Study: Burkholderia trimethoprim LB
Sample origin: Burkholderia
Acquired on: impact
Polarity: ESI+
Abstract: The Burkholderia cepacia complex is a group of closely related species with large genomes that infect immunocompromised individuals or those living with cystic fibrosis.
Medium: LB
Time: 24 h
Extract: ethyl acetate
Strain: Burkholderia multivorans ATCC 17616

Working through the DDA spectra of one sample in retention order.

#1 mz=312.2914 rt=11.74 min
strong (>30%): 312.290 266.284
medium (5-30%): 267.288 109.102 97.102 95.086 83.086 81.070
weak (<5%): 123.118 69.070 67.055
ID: Ion C19H38NO2+, likely [M+H]+ of C19H37NO2; structure open. Class: Carboxylic acids and derivatives. (p = 0.96).
Peaks:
- 81.070 = C6H9+
- 83.086 = C6H11+
- 95.086 = C7H11+
- 97.102 = C7H13+
- 109.102 = C8H13+
- 266.284 = C18H36N+ (CH2O2 lost)
- 312.290 = precursor

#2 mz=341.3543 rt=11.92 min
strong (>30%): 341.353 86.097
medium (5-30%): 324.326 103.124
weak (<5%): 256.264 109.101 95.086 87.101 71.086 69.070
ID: Ion C21H45N2O+, likely [M+H]+ of C21H44N2O; structure open. Class: Fatty Acyls. (p = 0.99).
Peaks:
- 86.097 = C5H12N+
- 95.086 = C7H11+
- 103.124 = C5H15N2+
- 256.264 = C16H34NO+ (C5H11N lost)
- 324.326 = C21H42NO+ (NH3 lost)
- 341.353 = precursor
Structure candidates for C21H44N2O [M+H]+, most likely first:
- N-(5-aminopentyl)hexadecanamide, CCCCCCCCCCCCCCCC(=O)NCCCCCN (in silico): 0.11
- other: 0.89

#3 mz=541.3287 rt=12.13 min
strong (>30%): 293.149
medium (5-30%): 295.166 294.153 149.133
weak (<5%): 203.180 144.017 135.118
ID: Unassigned.

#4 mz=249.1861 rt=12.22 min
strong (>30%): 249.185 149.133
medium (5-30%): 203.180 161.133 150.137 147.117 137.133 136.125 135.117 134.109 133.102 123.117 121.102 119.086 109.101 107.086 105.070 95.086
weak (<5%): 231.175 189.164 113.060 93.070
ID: Ion formula C16H25O2+; adduct and structure open. (p = 1.00).
Peaks:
- 93.070 = C7H9+
- 95.086 = C7H11+
- 105.070 = C8H9+
- 107.086 = C8H11+
- 109.101 = C8H13+
- 113.060 = C6H9O2+
- 119.086 = C9H11+
- 121.102 = C9H13+
- 123.117 = C9H15+
- 133.102 = C10H13+
- 135.117 = C10H15+
- 137.133 = C10H17+
- 147.117 = C11H15+
- 149.133 = C11H17+
- 161.133 = C12H17+ (C4H8O2 lost)
- 189.164 = C14H21+ (C2H4O2 lost)
- 203.180 = C15H23+ (CH2O2 lost)
- 231.175 = C16H23O+ (H2O lost)
- 249.185 = precursor

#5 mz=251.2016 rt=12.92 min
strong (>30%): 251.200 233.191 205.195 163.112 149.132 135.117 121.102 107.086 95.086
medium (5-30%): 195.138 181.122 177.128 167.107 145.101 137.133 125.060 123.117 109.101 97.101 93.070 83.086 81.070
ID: Ion C16H27O2+, likely [M+H]+ of C16H26O2; structure open. (p = 0.82).
Peaks:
- 81.070 = C6H9+
- 83.086 = C6H11+
- 93.070 = C7H9+
- 95.086 = C7H11+
- 97.101 = C7H13+
- 107.086 = C8H11+
- 109.101 = C8H13+
- 121.102 = C9H13+
- 123.117 = C9H15+
- 125.060 = C7H9O2+
- 135.117 = C10H15+
- 137.133 = C10H17+
- 149.132 = C11H17+
- 163.112 = C11H15O+ (C5H12O lost)
- 167.107 = C10H15O2+ (C6H12 lost)
- 177.128 = C12H17O+ (C4H10O lost)
- 181.122 = C11H17O2+ (C5H10 lost)
- 195.138 = C12H19O2+ (C4H8 lost)
- 205.195 = C15H25+ (CH2O2 lost)
- 233.191 = C16H25O+ (H2O lost)
- 251.200 = precursor
Structure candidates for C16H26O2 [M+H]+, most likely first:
- 3,7,10,11-tetramethyldodeca-2,4,10-trienoic acid, CC(C=CCC(C)CCC(C)=C(C)C)=CC(=O)O: 0.09
- 3,7,11-trimethyltrideca-2,4,10-trienoic acid, CCC(C)=CCCC(C)CC=CC(C)=CC(=O)O: 0.07
- Sclareolide, CC1(C)CCCC2(C)C1CCC1(C)OC(=O)CC12: 0.04
- other: 0.80

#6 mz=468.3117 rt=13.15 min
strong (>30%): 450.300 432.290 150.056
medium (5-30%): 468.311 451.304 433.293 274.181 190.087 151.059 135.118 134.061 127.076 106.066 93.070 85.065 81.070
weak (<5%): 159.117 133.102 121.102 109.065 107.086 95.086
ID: Ion C29H42NO4+, likely [M+H]+ of C29H41NO4; structure open. Class: Prenol lipids. (p = 0.91).
Peaks:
- 81.070 = C6H9+
- 85.065 = C5H9O+
- 93.070 = C7H9+
- 106.066 = C7H8N+
- 107.086 = C8H11+
- 127.076 = C7H11O2+
- 134.061 = C8H8NO+
- 135.118 = C10H15+
- 150.056 = C8H8NO2+
- 190.087 = C11H12NO2+
- 274.181 = C17H24NO2+
- 432.290 = C29H38NO2+ (2 H2O lost)
- 450.300 = C29H40NO3+ (H2O lost)
- 468.311 = precursor
Structure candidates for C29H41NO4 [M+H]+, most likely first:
- Xanthomonic acid, CC(=CCCC(C)=CCc1cc(C(=O)O)ccc1N)CCC=C(C)CCC=C(C)CCC(=O)O: 0.48
- other: 0.52

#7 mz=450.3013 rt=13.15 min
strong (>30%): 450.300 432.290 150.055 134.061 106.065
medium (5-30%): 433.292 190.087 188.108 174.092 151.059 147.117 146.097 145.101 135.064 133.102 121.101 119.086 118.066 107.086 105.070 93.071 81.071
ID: Best ion formula, uncertain: C29H40NO3+. (p = 0.70).
Peaks:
- 81.071 = C6H9+
- 93.071 = C7H9+
- 105.070 = C8H9+
- 106.065 = C7H8N+
- 107.086 = C8H11+
- 118.066 = C8H8N+
- 119.086 = C9H11+
- 121.101 = C9H13+
- 133.102 = C10H13+
- 134.061 = C8H8NO+
- 145.101 = C11H13+
- 146.097 = C10H12N+
- 147.117 = C11H15+
- 150.055 = C8H8NO2+
- 174.092 = C11H12NO+
- 188.108 = C12H14NO+
- 190.087 = C11H12NO2+
- 432.290 = C29H38NO2+ (H2O lost)
- 450.300 = precursor

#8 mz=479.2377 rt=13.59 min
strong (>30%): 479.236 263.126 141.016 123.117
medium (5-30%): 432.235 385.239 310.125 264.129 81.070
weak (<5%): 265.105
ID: Ion C22H36N2NaO8+, likely [M+Na]+ of C22H36N2O8; structure open. Class: Prenol lipids. (p = 0.93).
Peaks:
- 81.070 = C6H9+
- 123.117 = C9H15+
- 141.016 = C4H6NaO4+
- 310.125 = C13H21NNaO6+
- 479.236 = precursor

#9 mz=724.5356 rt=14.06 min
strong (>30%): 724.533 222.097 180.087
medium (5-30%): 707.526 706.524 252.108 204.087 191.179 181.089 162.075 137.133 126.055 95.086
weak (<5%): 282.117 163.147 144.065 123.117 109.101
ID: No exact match. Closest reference: Bacteriohopanetetrol carbapseudopentose ether, CC(CCC(O)C(O)C(O)COC1C(N)C(O)C(O)C1(O)CO)C1CCC2(C)C1CCC1(C)C2CCC2C3(C)CCCC(C)(C)C3CCC21C ([M+H]+ 708.5409), shifted by +15.9949 (+O). Formula C41H73NO9, [M+H]+. Suggests an extra oxygen (hydroxylated or oxidized form). The formula is firmer than the structure.
Peaks:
- 95.086 = C7H11+
- 109.101 = C8H13+
- 123.117 = C9H15+
- 126.055 = C6H8NO2+
- 137.133 = C10H17+
- 144.065 = C6H10NO3+
- 162.075 = C6H12NO4+
- 180.087 = C6H14NO5+
- 191.179 = C14H23+
- 204.087 = C8H14NO5+
- 222.097 = C8H16NO6+
- 706.524 = C41H72NO8+ (H2O lost)
- 724.533 = precursor

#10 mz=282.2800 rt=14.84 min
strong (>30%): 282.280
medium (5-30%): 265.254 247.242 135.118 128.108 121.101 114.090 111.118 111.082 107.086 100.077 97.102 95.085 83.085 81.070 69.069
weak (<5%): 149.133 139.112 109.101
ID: [M+H]+ of C18H35NO. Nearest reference: FA 18:1 amide; the fit is partial. (fatty acid amide).
Peaks:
- 69.069 = C5H9+
- 81.070 = C6H9+
- 83.085 = C6H11+
- 95.085 = C7H11+
- 97.102 = C7H13+
- 100.077 = C5H10NO+
- 107.086 = C8H11+
- 109.101 = C8H13+
- 111.082 = C7H11O+
- 111.118 = C8H15+
- 114.090 = C6H12NO+
- 121.101 = C9H13+
- 128.108 = C7H14NO+
- 135.118 = C10H15+
- 139.112 = C9H15O+
- 149.133 = C11H17+
- 247.242 = C18H31+ (H2O + NH3 lost)
- 265.254 = C18H33O+ (NH3 lost)
- 282.280 = precursor

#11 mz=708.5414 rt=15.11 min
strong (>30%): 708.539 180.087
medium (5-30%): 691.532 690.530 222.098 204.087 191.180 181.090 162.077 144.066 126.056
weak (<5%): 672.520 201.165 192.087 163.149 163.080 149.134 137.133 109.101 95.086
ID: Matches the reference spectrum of Bacteriohopanetetrol carbapseudopentose ether. Formula C41H73NO8, ion [M+H]+, structure CC(CCC(O)C(O)C(O)COC1C(N)C(O)C(O)C1(O)CO)C1CCC2(C)C1CCC1(C)C2CCC2C3(C)CCCC(C)(C)C3CCC21C. (Prenol lipids).
Peaks:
- 95.086 = C7H11+
- 109.101 = C8H13+
- 126.056 = C6H8NO2+
- 137.133 = C10H17+
- 144.066 = C6H10NO3+
- 149.134 = C11H17+
- 162.077 = C6H12NO4+ from *C1C(N)C(O)C(O)C1(O)CO
- 163.149 = C12H19+
- 180.087 = C6H14NO5+ from *OC1C(N)C(O)C(O)C1(O)CO
- 191.180 = C14H23+
- 204.087 = C8H14NO5+
- 222.098 = C8H16NO6+ from *C(O)COC1C(N)C(O)C(O)C1(O)CO
- 690.530 = C41H72NO7+ (H2O lost)
- 708.539 = precursor

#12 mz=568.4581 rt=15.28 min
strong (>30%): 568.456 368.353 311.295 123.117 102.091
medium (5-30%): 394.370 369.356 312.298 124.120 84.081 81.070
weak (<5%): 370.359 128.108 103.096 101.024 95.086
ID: Ion C33H62NO6+, likely [M+H]+ of C33H61NO6; structure open. Class: Fatty Acyls. (p = 0.97).
Peaks:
- 81.070 = C6H9+
- 84.081 = C5H10N+
- 95.086 = C7H11+
- 102.091 = C5H12NO+
- 123.117 = C9H15+
- 128.108 = C7H14NO+
- 311.295 = C20H39O2+
- 368.353 = C23H46NO2+
- 394.370 = C25H48NO2+
- 568.456 = precursor
Structure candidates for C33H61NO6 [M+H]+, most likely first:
- CCCCCCCCCCCCCCCCCC(=O)OCCN1C(C)(C)CC(OC(=O)CCC(=O)O)CC1(C)C (in silico): 0.22
- other: 0.78

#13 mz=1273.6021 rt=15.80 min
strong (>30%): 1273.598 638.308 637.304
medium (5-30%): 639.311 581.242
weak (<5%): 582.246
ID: Unassigned.

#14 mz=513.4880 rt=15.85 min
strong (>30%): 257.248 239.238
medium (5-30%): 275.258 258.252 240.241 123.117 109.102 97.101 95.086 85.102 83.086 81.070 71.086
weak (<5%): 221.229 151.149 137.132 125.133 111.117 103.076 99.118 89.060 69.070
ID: Ion formula C32H65O4+; adduct and structure open. Class: Fatty Acyls. (p = 1.00).
Peaks:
- 71.086 = C5H11+
- 81.070 = C6H9+
- 83.086 = C6H11+
- 85.102 = C6H13+
- 95.086 = C7H11+
- 97.101 = C7H13+
- 103.076 = C5H11O2+
- 109.102 = C8H13+
- 123.117 = C9H15+
- 239.238 = C16H31O+
- 257.248 = C16H33O2+
- 275.258 = C16H35O3+

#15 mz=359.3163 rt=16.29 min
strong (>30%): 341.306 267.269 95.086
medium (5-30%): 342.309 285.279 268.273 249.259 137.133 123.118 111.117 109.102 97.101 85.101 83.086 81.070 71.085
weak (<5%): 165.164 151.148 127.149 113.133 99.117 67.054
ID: Level 3: C21H42O4 | [M+H]+ | MG 18:0 or isomer. Class: monoacylglycerol.
Peaks:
- 67.054 = C5H7+
- 71.085 = C5H11+
- 81.070 = C6H9+
- 83.086 = C6H11+
- 85.101 = C6H13+
- 95.086 = C7H11+
- 97.101 = C7H13+
- 99.117 = C7H15+
- 109.102 = C8H13+
- 111.117 = C8H15+
- 123.118 = C9H15+
- 137.133 = C10H17+
- 151.148 = C11H19+
- 165.164 = C12H21+
- 249.259 = C18H33+
- 267.269 = C18H35O+ (C3H8O3 lost)
- 285.279 = C18H37O2+ (C3H6O2 lost)
- 341.306 = C21H41O3+ (H2O lost)

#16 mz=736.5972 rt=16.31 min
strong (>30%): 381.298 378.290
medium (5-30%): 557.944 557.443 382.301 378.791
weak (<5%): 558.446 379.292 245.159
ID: Unknown.

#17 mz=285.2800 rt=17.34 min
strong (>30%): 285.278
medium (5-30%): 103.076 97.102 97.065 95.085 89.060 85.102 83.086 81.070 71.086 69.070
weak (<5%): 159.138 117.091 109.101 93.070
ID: Ion formula C18H37O2+; adduct and structure open. Class: Fatty Acyls. (p = 1.00).
Peaks:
- 69.070 = C5H9+
- 71.086 = C5H11+
- 81.070 = C6H9+
- 83.086 = C6H11+
- 85.102 = C6H13+
- 93.070 = C7H9+
- 95.085 = C7H11+
- 97.065 = C6H9O+
- 97.102 = C7H13+
- 103.076 = C5H11O2+
- 109.101 = C8H13+
- 117.091 = C6H13O2+
- 159.138 = C9H19O2+
- 285.278 = precursor

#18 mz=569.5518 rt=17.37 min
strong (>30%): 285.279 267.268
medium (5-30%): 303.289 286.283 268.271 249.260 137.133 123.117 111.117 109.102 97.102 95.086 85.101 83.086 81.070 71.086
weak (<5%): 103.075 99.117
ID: Ion formula C36H73O4+; adduct and structure open. (p = 1.00).
Peaks:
- 71.086 = C5H11+
- 81.070 = C6H9+
- 83.086 = C6H11+
- 85.101 = C6H13+
- 95.086 = C7H11+
- 97.102 = C7H13+
- 109.102 = C8H13+
- 111.117 = C8H15+
- 123.117 = C9H15+
- 137.133 = C10H17+
- 249.260 = C18H33+
- 267.268 = C18H35O+
- 285.279 = C18H37O2+
- 303.289 = C18H39O3+
